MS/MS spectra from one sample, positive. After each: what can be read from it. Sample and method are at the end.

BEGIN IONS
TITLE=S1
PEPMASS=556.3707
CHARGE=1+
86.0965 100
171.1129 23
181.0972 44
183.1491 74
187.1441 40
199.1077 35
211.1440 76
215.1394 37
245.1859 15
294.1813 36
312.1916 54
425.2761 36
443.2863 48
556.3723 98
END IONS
C27H50N5O7+; most likely C27H49N5O7 as [M+H]+. No structure assigned. Class: Polypeptides. Estimated probability 1.00. RT = 4.9 min.
Peak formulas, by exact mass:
m/z 556.3723 C27H50N5O7+ (precursor)
m/z 443.2863 C21H39N4O6+
m/z 425.2761 C21H37N4O5+
m/z 312.1916 C15H26N3O4+
m/z 294.1813 C15H24N3O3+
m/z 245.1859 C12H25N2O3+
m/z 215.1394 C10H19N2O3+
m/z 211.1440 C11H19N2O2+
m/z 199.1077 C9H15N2O3+
m/z 187.1441 C9H19N2O2+
m/z 183.1491 C10H19N2O+
m/z 181.0972 C9H13N2O2+
m/z 171.1129 C8H15N2O2+
m/z 86.0965 C5H12N+

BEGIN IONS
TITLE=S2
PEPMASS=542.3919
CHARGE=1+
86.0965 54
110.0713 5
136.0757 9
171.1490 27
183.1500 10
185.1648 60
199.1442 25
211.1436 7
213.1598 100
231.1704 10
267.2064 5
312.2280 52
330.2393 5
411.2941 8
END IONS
C27H52N5O6+; most likely C27H51N5O6 as [M+H]+. No structure assigned. Estimated probability 0.96. RT = 4.9 min.
Peak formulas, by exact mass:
m/z 330.2393 C16H32N3O4+
m/z 312.2280 C16H30N3O3+
m/z 267.2064 C15H27N2O2+
m/z 231.1704 C11H23N2O3+
m/z 213.1598 C11H21N2O2+
m/z 211.1436 C11H19N2O2+
m/z 199.1442 C10H19N2O2+
m/z 185.1648 C10H21N2O+
m/z 183.1500 C10H19N2O+
m/z 171.1490 C9H19N2O+
m/z 136.0757 C8H10NO+
m/z 110.0713 C5H8N3+
m/z 86.0965 C5H12N+

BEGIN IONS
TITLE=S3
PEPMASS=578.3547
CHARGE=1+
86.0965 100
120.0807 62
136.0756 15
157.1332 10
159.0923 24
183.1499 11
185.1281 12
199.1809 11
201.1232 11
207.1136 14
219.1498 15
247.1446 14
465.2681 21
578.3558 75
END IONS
C27H49N5NaO7+; most likely C27H49N5O7 as [M+Na]+. No structure assigned. Class: Polypeptides. This ion alone may not settle the call. Estimated probability 0.91. RT = 4.9 min.
Peak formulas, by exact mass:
m/z 578.3558 C27H49N5NaO7+ (precursor)
m/z 465.2681 C21H38N4NaO6+
m/z 219.1498 C13H19N2O+
m/z 201.1232 C9H17N2O3+
m/z 199.1809 C11H23N2O+
m/z 185.1281 C9H17N2O2+
m/z 183.1499 C10H19N2O+
m/z 159.0923 C10H11N2+
m/z 157.1332 C8H17N2O+
m/z 136.0756 C8H10NO+
m/z 120.0807 C8H10N+
m/z 86.0965 C5H12N+

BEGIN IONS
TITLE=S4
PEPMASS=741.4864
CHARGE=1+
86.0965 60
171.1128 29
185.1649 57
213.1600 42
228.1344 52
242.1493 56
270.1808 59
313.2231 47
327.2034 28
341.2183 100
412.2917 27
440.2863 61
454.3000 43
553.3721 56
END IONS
C35H65N8O9+; most likely C35H64N8O9 as [M+H]+. No structure assigned. Estimated probability 0.99. RT = 4.9 min.
Peak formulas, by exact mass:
m/z 313.2231 C15H29N4O3+
m/z 270.1808 C13H24N3O3+
m/z 242.1493 C11H20N3O3+
m/z 228.1344 C10H18N3O3+
m/z 213.1600 C11H21N2O2+
m/z 185.1649 C10H21N2O+
m/z 171.1128 C8H15N2O2+
m/z 86.0965 C5H12N+

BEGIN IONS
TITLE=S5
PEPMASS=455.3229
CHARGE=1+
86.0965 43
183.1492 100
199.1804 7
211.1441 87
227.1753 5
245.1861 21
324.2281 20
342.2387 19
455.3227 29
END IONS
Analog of diprotin A (CCC(C)C(N)C(=O)N1CCCC1C(=O)NC(C(=O)O)C(C)CC); mass difference +113.0841, +C6H11NO. That gives C23H42N4O5 ([M+H]+). Treat the relationship as a lead only. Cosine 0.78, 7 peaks. RT = 4.9 min.
Peak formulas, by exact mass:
m/z 455.3227 C23H43N4O5+ (precursor)
m/z 342.2387 C17H32N3O4+
m/z 324.2281 C17H30N3O3+
m/z 245.1861 C12H25N2O3+
m/z 211.1441 C11H19N2O2+
m/z 199.1804 C11H23N2O+
m/z 183.1492 C10H19N2O+
m/z 86.0965 C5H12N+

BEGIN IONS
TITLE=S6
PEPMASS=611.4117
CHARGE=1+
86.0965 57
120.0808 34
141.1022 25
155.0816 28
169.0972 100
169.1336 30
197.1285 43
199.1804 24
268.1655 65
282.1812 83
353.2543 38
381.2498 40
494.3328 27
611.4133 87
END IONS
C30H55N6O7+; most likely C30H54N6O7 as [M+H]+. No structure assigned. Estimated probability 0.97. RT = 5.0 min.
Peak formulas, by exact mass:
m/z 611.4133 C30H55N6O7+ (precursor)
m/z 494.3328 C25H44N5O5+
m/z 381.2498 C19H33N4O4+
m/z 282.1812 C14H24N3O3+
m/z 268.1655 C13H22N3O3+
m/z 199.1804 C11H23N2O+
m/z 197.1285 C10H17N2O2+
m/z 169.1336 C9H17N2O+
m/z 169.0972 C8H13N2O2+
m/z 155.0816 C7H11N2O2+
m/z 141.1022 C7H13N2O+
m/z 120.0808 C8H10N+
m/z 86.0965 C5H12N+

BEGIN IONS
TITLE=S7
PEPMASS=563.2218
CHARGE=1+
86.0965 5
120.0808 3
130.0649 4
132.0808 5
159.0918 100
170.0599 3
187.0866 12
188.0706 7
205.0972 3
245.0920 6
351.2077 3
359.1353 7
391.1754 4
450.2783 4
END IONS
C28H31N6O7+; most likely C28H30N6O7 as [M+H]+. No structure assigned. Class: Polypeptides. Estimated probability 0.99. RT = 5.0 min.
Peak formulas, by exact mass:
m/z 359.1353 C17H19N4O5+
m/z 245.0920 C13H13N2O3+
m/z 188.0706 C11H10NO2+
m/z 187.0866 C11H11N2O+
m/z 159.0918 C10H11N2+
m/z 132.0808 C9H10N+
m/z 86.0965 C5H12N+
Ranked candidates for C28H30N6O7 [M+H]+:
NC(CC(=O)O)C(=O)NCC(=O)NC(Cc1c[nH]c2ccccc12)C(=O)NC(Cc1c[nH]c2ccccc12)C(=O)O (in silico), p=9%
NCC(=O)NC(CC(=O)O)C(=O)NC(Cc1c[nH]c2ccccc12)C(=O)NC(Cc1c[nH]c2ccccc12)C(=O)O (in silico), p=3%
other, p=88%

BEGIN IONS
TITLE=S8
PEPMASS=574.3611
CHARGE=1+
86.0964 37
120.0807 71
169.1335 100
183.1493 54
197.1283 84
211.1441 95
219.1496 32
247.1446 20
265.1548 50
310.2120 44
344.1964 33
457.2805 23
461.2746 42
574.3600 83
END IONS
C30H48N5O6+; most likely C30H47N5O6 as [M+H]+. No structure assigned. Class: Polypeptides. Estimated probability 0.98. RT = 5.0 min.
Peak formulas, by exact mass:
m/z 574.3600 C30H48N5O6+ (precursor)
m/z 461.2746 C24H37N4O5+
m/z 457.2805 C25H37N4O4+
m/z 344.1964 C19H26N3O3+
m/z 310.2120 C16H28N3O3+
m/z 265.1548 C14H21N2O3+
m/z 247.1446 C14H19N2O2+
m/z 219.1496 C13H19N2O+
m/z 211.1441 C11H19N2O2+
m/z 197.1283 C10H17N2O2+
m/z 183.1493 C10H19N2O+
m/z 169.1335 C9H17N2O+
m/z 120.0807 C8H10N+
m/z 86.0964 C5H12N+

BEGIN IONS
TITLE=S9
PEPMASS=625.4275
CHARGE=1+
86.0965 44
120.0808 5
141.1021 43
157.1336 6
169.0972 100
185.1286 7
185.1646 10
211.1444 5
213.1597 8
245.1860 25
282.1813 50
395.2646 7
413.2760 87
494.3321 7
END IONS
C31H57N6O7+; most likely C31H56N6O7 as [M+H]+. No structure assigned. Estimated probability 0.98. RT = 5.0 min.
Peak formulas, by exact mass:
m/z 494.3321 C25H44N5O5+
m/z 413.2760 C20H37N4O5+
m/z 395.2646 C20H35N4O4+
m/z 282.1813 C14H24N3O3+
m/z 245.1860 C12H25N2O3+
m/z 213.1597 C11H21N2O2+
m/z 211.1444 C11H19N2O2+
m/z 185.1646 C10H21N2O+
m/z 185.1286 C9H17N2O2+
m/z 169.0972 C8H13N2O2+
m/z 157.1336 C8H17N2O+
m/z 141.1021 C7H13N2O+
m/z 120.0808 C8H10N+
m/z 86.0965 C5H12N+

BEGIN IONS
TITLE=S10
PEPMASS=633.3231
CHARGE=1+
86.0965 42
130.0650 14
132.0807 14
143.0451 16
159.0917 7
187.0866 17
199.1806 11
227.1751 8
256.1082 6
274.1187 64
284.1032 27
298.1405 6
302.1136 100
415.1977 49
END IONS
C30H45N6O9+; most likely C30H44N6O9 as [M+H]+. No structure assigned. Class: Polypeptides. Estimated probability 0.93. RT = 5.0 min.
Peak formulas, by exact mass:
m/z 302.1136 C15H16N3O4+
m/z 298.1405 C13H20N3O5+
m/z 284.1032 C15H14N3O3+
m/z 274.1187 C14H16N3O3+
m/z 256.1082 C14H14N3O2+
m/z 227.1751 C12H23N2O2+
m/z 199.1806 C11H23N2O+
m/z 187.0866 C11H11N2O+
m/z 159.0917 C10H11N2+
m/z 143.0451 C5H7N2O3+
m/z 132.0807 C9H10N+
m/z 130.0650 C9H8N+
m/z 86.0965 C5H12N+

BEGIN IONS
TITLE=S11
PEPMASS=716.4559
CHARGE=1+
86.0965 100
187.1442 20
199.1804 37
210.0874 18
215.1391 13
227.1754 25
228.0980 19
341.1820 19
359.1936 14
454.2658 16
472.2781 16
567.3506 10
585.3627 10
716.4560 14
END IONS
C33H62N7O10+; most likely C33H61N7O10 as [M+H]+. No structure assigned. Class: Carboxylic acids and derivatives. Estimated probability 0.94. RT = 5.1 min.
Peak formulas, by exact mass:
m/z 716.4560 C33H62N7O10+ (precursor)
m/z 359.1936 C15H27N4O6+
m/z 228.0980 C9H14N3O4+
m/z 227.1754 C12H23N2O2+
m/z 215.1391 C10H19N2O3+
m/z 210.0874 C9H12N3O3+
m/z 199.1804 C11H23N2O+
m/z 187.1442 C9H19N2O2+
m/z 86.0965 C5H12N+

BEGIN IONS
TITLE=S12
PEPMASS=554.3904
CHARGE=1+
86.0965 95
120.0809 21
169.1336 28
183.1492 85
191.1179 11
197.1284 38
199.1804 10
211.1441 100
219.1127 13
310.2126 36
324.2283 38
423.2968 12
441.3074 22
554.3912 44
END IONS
C28H52N5O6+; most likely C28H51N5O6 as [M+H]+. No structure assigned. Class: Polypeptides. Estimated probability 0.99. RT = 5.1 min.
Peak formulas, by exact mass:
m/z 554.3912 C28H52N5O6+ (precursor)
m/z 441.3074 C22H41N4O5+
m/z 423.2968 C22H39N4O4+
m/z 324.2283 C17H30N3O3+
m/z 310.2126 C16H28N3O3+
m/z 219.1127 C12H15N2O2+
m/z 211.1441 C11H19N2O2+
m/z 199.1804 C11H23N2O+
m/z 197.1284 C10H17N2O2+
m/z 191.1179 C11H15N2O+
m/z 183.1492 C10H19N2O+
m/z 169.1336 C9H17N2O+
m/z 120.0809 C8H10N+
m/z 86.0965 C5H12N+

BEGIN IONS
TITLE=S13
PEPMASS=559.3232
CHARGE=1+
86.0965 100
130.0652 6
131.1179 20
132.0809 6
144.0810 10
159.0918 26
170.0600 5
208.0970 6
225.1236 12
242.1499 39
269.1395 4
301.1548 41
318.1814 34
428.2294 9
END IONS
C28H43N6O6+; most likely C28H42N6O6 as [M+H]+. No structure assigned. Class: Polypeptides. Estimated probability 1.00. RT = 5.1 min.
Peak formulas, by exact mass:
m/z 428.2294 C22H30N5O4+
m/z 318.1814 C17H24N3O3+
m/z 301.1548 C17H21N2O3+
m/z 242.1499 C11H20N3O3+
m/z 225.1236 C11H17N2O3+
m/z 208.0970 C11H14NO3+
m/z 170.0600 C11H8NO+
m/z 159.0918 C10H11N2+
m/z 144.0810 C10H10N+
m/z 132.0809 C9H10N+
m/z 131.1179 C6H15N2O+
m/z 130.0652 C9H8N+
m/z 86.0965 C5H12N+

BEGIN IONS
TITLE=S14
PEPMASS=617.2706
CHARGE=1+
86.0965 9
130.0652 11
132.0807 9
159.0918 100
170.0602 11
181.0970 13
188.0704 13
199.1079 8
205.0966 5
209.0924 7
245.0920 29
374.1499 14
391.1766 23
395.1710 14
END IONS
C32H37N6O7+; most likely C32H36N6O7 as [M+H]+. No structure assigned. Class: Polypeptides. Estimated probability 0.99. RT = 5.1 min.
Peak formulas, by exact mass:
m/z 395.1710 C21H23N4O4+
m/z 374.1499 C22H20N3O3+
m/z 245.0920 C13H13N2O3+
m/z 209.0924 C10H13N2O3+
m/z 205.0966 C11H13N2O2+
m/z 199.1079 C9H15N2O3+
m/z 188.0704 C11H10NO2+
m/z 181.0970 C9H13N2O2+
m/z 170.0602 C11H8NO+
m/z 159.0918 C10H11N2+
m/z 132.0807 C9H10N+
m/z 130.0652 C9H8N+
m/z 86.0965 C5H12N+
Ranked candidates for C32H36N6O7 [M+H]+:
NC(CCC(=O)O)C(=O)N1CCCC1C(=O)NC(Cc1c[nH]c2ccccc12)C(=O)NC(Cc1c[nH]c2ccccc12)C(=O)O (in silico), p=17%
other, p=83%

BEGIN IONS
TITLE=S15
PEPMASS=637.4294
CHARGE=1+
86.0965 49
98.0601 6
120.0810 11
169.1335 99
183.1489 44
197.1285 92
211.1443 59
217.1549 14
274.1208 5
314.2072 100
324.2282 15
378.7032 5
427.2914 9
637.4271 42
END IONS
C32H57N6O7+; most likely C32H56N6O7 as [M+H]+. No structure assigned. Class: Polypeptides. Estimated probability 0.99. RT = 5.1 min.
Peak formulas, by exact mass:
m/z 637.4271 C32H57N6O7+ (precursor)
m/z 427.2914 C21H39N4O5+
m/z 324.2282 C17H30N3O3+
m/z 314.2072 C15H28N3O4+
m/z 217.1549 C10H21N2O3+
m/z 211.1443 C11H19N2O2+
m/z 197.1285 C10H17N2O2+
m/z 183.1489 C10H19N2O+
m/z 169.1335 C9H17N2O+
m/z 120.0810 C8H10N+
m/z 98.0601 C5H8NO+
m/z 86.0965 C5H12N+

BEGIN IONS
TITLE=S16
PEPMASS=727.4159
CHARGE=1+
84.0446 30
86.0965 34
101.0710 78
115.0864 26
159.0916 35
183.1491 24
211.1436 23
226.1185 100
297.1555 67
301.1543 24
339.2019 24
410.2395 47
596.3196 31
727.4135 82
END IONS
C36H55N8O8+; most likely C36H54N8O8 as [M+H]+. No structure assigned. Class: Polypeptides. Estimated probability 0.98. RT = 5.1 min.
Peak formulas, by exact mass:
m/z 727.4135 C36H55N8O8+ (precursor)
m/z 410.2395 C19H32N5O5+
m/z 301.1543 C17H21N2O3+
m/z 226.1185 C10H16N3O3+
m/z 211.1436 C11H19N2O2+
m/z 183.1491 C10H19N2O+
m/z 159.0916 C10H11N2+
m/z 115.0864 C5H11N2O+
m/z 101.0710 C4H9N2O+
m/z 86.0965 C5H12N+
m/z 84.0446 C4H6NO+

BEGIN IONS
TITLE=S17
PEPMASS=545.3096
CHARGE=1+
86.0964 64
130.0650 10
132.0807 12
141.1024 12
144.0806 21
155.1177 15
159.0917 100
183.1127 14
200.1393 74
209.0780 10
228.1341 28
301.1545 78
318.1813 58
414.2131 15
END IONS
C27H41N6O6+; most likely C27H40N6O6 as [M+H]+. No structure assigned. Class: Polypeptides. Estimated probability 0.95. RT = 5.1 min.
Peak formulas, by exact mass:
m/z 414.2131 C21H28N5O4+
m/z 318.1813 C17H24N3O3+
m/z 301.1545 C17H21N2O3+
m/z 228.1341 C10H18N3O3+
m/z 209.0780 C7H9N6O2+
m/z 200.1393 C9H18N3O2+
m/z 183.1127 C9H15N2O2+
m/z 159.0917 C10H11N2+
m/z 155.1177 C8H15N2O+
m/z 144.0806 C10H10N+
m/z 141.1024 C7H13N2O+
m/z 132.0807 C9H10N+
m/z 130.0650 C9H8N+
m/z 86.0964 C5H12N+

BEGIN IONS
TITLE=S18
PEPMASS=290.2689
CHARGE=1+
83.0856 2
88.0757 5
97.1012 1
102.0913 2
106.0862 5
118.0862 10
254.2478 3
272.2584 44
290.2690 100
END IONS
C16H36NO3+; most likely C16H35NO3 as [M+H]+. No structure assigned. Class: Organonitrogen compounds. Estimated probability 0.97. RT = 5.1 min.
Peak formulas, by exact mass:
m/z 290.2690 C16H36NO3+ (precursor)
m/z 272.2584 C16H34NO2+
m/z 254.2478 C16H32NO+
m/z 118.0862 C5H12NO2+
m/z 106.0862 C4H12NO2+
m/z 88.0757 C4H10NO+
m/z 83.0856 C6H11+
Ranked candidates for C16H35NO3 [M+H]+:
1-[bis(2-hydroxyethyl)amino]dodecan-2-ol, CCCCCCCCCCC(O)CN(CCO)CCO, p=14%
other, p=86%

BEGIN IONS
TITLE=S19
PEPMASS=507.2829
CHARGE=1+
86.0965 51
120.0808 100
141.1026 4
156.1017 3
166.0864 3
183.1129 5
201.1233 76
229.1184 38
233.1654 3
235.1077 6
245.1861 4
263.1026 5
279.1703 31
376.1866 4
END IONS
C25H39N4O7+; most likely C25H38N4O7 as [M+H]+. No structure assigned. Class: Polypeptides. Estimated probability 0.99. RT = 5.1 min.
Peak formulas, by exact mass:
m/z 279.1703 C15H23N2O3+
m/z 263.1026 C13H15N2O4+
m/z 235.1077 C12H15N2O3+
m/z 229.1184 C10H17N2O4+
m/z 201.1233 C9H17N2O3+
m/z 183.1129 C9H15N2O2+
m/z 120.0808 C8H10N+
m/z 86.0965 C5H12N+

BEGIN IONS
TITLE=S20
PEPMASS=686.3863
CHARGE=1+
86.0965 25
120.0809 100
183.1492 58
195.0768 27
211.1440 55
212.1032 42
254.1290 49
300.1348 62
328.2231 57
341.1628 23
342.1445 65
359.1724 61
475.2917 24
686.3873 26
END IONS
C34H52N7O8+; most likely C34H51N7O8 as [M+H]+. No structure assigned. Estimated probability 0.98. RT = 5.1 min.
Peak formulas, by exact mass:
m/z 686.3873 C34H52N7O8+ (precursor)
m/z 475.2917 C25H39N4O5+
m/z 359.1724 C18H23N4O4+
m/z 300.1348 C16H18N3O3+
m/z 254.1290 C15H16N3O+
m/z 212.1032 C9H14N3O3+
m/z 211.1440 C11H19N2O2+
m/z 195.0768 C9H11N2O3+
m/z 183.1492 C10H19N2O+
m/z 120.0809 C8H10N+
m/z 86.0965 C5H12N+

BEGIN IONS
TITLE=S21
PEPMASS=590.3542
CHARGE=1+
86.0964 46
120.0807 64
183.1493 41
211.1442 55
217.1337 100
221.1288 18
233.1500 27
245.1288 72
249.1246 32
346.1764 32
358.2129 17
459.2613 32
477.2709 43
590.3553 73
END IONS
C30H48N5O7+; most likely C30H47N5O7 as [M+H]+. No structure assigned. Class: Polypeptides. Estimated probability 0.99. RT = 5.2 min.
Peak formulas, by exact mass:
m/z 590.3553 C30H48N5O7+ (precursor)
m/z 477.2709 C24H37N4O6+
m/z 459.2613 C24H35N4O5+
m/z 358.2129 C20H28N3O3+
m/z 346.1764 C18H24N3O4+
m/z 249.1246 C13H17N2O3+
m/z 245.1288 C14H17N2O2+
m/z 233.1500 C10H21N2O4+
m/z 221.1288 C12H17N2O2+
m/z 217.1337 C13H17N2O+
m/z 211.1442 C11H19N2O2+
m/z 183.1493 C10H19N2O+
m/z 120.0807 C8H10N+
m/z 86.0964 C5H12N+

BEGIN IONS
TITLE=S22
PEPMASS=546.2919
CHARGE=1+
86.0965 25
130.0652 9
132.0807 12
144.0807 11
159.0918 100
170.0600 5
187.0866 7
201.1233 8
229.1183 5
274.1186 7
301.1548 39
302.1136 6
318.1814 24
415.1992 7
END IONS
C27H40N5O7+; most likely C27H39N5O7 as [M+H]+. No structure assigned. Class: Polypeptides. Estimated probability 0.98. RT = 5.2 min.
Peak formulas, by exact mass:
m/z 318.1814 C17H24N3O3+
m/z 302.1136 C15H16N3O4+
m/z 301.1548 C17H21N2O3+
m/z 274.1186 C14H16N3O3+
m/z 229.1183 C10H17N2O4+
m/z 201.1233 C9H17N2O3+
m/z 187.0866 C11H11N2O+
m/z 170.0600 C11H8NO+
m/z 159.0918 C10H11N2+
m/z 144.0807 C10H10N+
m/z 132.0807 C9H10N+
m/z 130.0652 C9H8N+
m/z 86.0965 C5H12N+

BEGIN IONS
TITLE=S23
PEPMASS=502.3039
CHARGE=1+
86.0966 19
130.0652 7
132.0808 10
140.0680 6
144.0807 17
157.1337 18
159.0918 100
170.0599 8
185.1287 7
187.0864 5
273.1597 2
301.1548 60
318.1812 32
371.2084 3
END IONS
C26H40N5O5+; most likely C26H39N5O5 as [M+H]+. No structure assigned. Class: Polypeptides. Estimated probability 0.99. RT = 5.2 min.
Peak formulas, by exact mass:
m/z 318.1812 C17H24N3O3+
m/z 301.1548 C17H21N2O3+
m/z 187.0864 C11H11N2O+
m/z 185.1287 C9H17N2O2+
m/z 170.0599 C11H8NO+
m/z 159.0918 C10H11N2+
m/z 157.1337 C8H17N2O+
m/z 144.0807 C10H10N+
m/z 132.0808 C9H10N+
m/z 130.0652 C9H8N+
m/z 86.0966 C5H12N+

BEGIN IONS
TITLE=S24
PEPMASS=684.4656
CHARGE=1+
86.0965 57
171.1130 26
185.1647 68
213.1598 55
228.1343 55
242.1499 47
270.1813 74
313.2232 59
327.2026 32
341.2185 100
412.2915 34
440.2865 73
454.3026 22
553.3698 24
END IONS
C33H62N7O8+; most likely C33H61N7O8 as [M+H]+. No structure assigned. Class: Carboxylic acids and derivatives. Estimated probability 0.99. RT = 5.2 min.
Peak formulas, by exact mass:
m/z 553.3698 C27H49N6O6+
m/z 454.3026 C22H40N5O5+
m/z 440.2865 C21H38N5O5+
m/z 313.2232 C15H29N4O3+
m/z 270.1813 C13H24N3O3+
m/z 242.1499 C11H20N3O3+
m/z 228.1343 C10H18N3O3+
m/z 213.1598 C11H21N2O2+
m/z 185.1647 C10H21N2O+
m/z 171.1130 C8H15N2O2+
m/z 86.0965 C5H12N+

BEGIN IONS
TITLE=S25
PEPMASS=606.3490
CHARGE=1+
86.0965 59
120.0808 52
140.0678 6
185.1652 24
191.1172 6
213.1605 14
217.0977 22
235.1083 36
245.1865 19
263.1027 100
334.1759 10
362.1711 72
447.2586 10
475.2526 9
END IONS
C30H48N5O8+; most likely C30H47N5O8 as [M+H]+. No structure assigned. Class: Carboxylic acids and derivatives. Estimated probability 0.99. RT = 5.3 min.
Peak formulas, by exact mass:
m/z 447.2586 C23H35N4O5+
m/z 362.1711 C18H24N3O5+
m/z 334.1759 C17H24N3O4+
m/z 263.1027 C13H15N2O4+
m/z 245.1865 C12H25N2O3+
m/z 235.1083 C12H15N2O3+
m/z 217.0977 C12H13N2O2+
m/z 213.1605 C11H21N2O2+
m/z 191.1172 C11H15N2O+
m/z 185.1652 C10H21N2O+
m/z 120.0808 C8H10N+
m/z 86.0965 C5H12N+

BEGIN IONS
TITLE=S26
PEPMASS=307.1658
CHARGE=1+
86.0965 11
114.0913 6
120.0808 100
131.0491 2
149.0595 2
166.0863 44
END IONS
C16H23N2O4+; most likely C16H22N2O4 as [M+H]+. No structure assigned. Class: Carboxylic acids and derivatives. Estimated probability 0.90. RT = 5.3 min.
Peak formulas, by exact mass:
m/z 166.0863 C9H12NO2+
m/z 120.0808 C8H10N+
m/z 114.0913 C6H12NO+
m/z 86.0965 C5H12N+

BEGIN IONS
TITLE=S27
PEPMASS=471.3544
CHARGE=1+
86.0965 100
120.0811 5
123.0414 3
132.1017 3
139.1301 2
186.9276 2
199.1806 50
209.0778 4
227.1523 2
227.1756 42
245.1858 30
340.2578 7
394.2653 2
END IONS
C24H47N4O5+; most likely C24H46N4O5 as [M+H]+. No structure assigned. Estimated probability 0.99. RT = 5.3 min.
Peak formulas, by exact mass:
m/z 245.1858 C12H25N2O3+
m/z 227.1756 C12H23N2O2+
m/z 199.1806 C11H23N2O+
m/z 120.0811 C8H10N+
m/z 86.0965 C5H12N+

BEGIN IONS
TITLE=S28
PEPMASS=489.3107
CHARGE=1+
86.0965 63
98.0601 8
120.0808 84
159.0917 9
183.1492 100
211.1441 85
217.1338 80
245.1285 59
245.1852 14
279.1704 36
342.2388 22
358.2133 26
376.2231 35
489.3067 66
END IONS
C26H41N4O5+; most likely C26H40N4O5 as [M+H]+. No structure assigned. Class: Polypeptides. Estimated probability 1.00. RT = 5.3 min.
Peak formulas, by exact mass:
m/z 489.3067 C26H41N4O5+ (precursor)
m/z 376.2231 C20H30N3O4+
m/z 358.2133 C20H28N3O3+
m/z 342.2388 C17H32N3O4+
m/z 279.1704 C15H23N2O3+
m/z 245.1852 C12H25N2O3+
m/z 245.1285 C14H17N2O2+
m/z 217.1338 C13H17N2O+
m/z 211.1441 C11H19N2O2+
m/z 183.1492 C10H19N2O+
m/z 159.0917 C10H11N2+
m/z 120.0808 C8H10N+
m/z 98.0601 C5H8NO+
m/z 86.0965 C5H12N+

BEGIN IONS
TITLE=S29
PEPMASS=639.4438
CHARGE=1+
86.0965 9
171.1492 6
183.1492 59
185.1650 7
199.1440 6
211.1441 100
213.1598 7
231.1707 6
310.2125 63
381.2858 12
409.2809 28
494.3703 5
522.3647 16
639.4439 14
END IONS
C32H59N6O7+; most likely C32H58N6O7 as [M+H]+. No structure assigned. Class: Polypeptides. Estimated probability 0.99. RT = 5.3 min.
Peak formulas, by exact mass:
m/z 639.4439 C32H59N6O7+ (precursor)
m/z 522.3647 C27H48N5O5+
m/z 494.3703 C26H48N5O4+
m/z 409.2809 C21H37N4O4+
m/z 310.2125 C16H28N3O3+
m/z 231.1707 C11H23N2O3+
m/z 213.1598 C11H21N2O2+
m/z 211.1441 C11H19N2O2+
m/z 199.1440 C10H19N2O2+
m/z 185.1650 C10H21N2O+
m/z 183.1492 C10H19N2O+
m/z 171.1492 C9H19N2O+
m/z 86.0965 C5H12N+

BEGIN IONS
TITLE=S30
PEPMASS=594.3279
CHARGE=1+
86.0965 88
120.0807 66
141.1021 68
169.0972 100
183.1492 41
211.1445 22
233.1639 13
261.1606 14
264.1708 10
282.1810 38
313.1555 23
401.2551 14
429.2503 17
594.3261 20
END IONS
C32H44N5O6+; most likely C32H43N5O6 as [M+H]+. No structure assigned. Class: Polypeptides. Estimated probability 0.97. RT = 5.3 min.
Peak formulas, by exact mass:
m/z 594.3261 C32H44N5O6+ (precursor)
m/z 429.2503 C23H33N4O4+
m/z 401.2551 C22H33N4O3+
m/z 313.1555 C18H21N2O3+
m/z 282.1810 C14H24N3O3+
m/z 264.1708 C14H22N3O2+
m/z 261.1606 C15H21N2O2+
m/z 211.1445 C11H19N2O2+
m/z 183.1492 C10H19N2O+
m/z 169.0972 C8H13N2O2+
m/z 141.1021 C7H13N2O+
m/z 120.0807 C8H10N+
m/z 86.0965 C5H12N+

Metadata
Organism or sample type: Escherichia coli
Instrument: Q Exactive
Preparation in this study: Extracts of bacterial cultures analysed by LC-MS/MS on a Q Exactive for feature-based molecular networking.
Run details: strain: Nissle
Study: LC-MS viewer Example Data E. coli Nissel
